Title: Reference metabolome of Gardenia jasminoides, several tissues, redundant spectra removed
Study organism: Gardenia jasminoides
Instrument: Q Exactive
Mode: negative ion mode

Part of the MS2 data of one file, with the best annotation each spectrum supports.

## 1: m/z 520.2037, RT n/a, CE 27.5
(59.014,351) = C2H3O2-
(61.988,1000)
(71.014,42) = C3H3O2-
(96.960,37)
(191.056,118) = C7H11O6-
Interpretation: Formula only (level 4): ion C22H34NO13-; adduct uncertain.

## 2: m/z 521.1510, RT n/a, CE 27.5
(73.030,468) = C3H5O2-
(99.009,51) = C4H3O3-
(116.929,31)
(116.973,31)
(117.019,1000) = C4H5O4-
(461.071,44)
Interpretation: Composition C21H29O15-; not identified further. Likely class: Prenol lipids. Estimated probability 0.99.

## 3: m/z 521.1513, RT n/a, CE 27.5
(71.014,35)
(73.030,531) = C3H5O2-
(75.009,38)
(96.970,39)
(99.009,60) = C4H3O3-
(101.024,42) = C4H5O3-
(117.019,1000) = C4H5O4-
(127.040,57) = C6H7O3-
(179.056,156) = C6H11O6-
(241.072,62) = C11H13O6-
Interpretation: Composition C21H29O15-; not identified further. Likely class: Prenol lipids. Estimated probability 0.99.
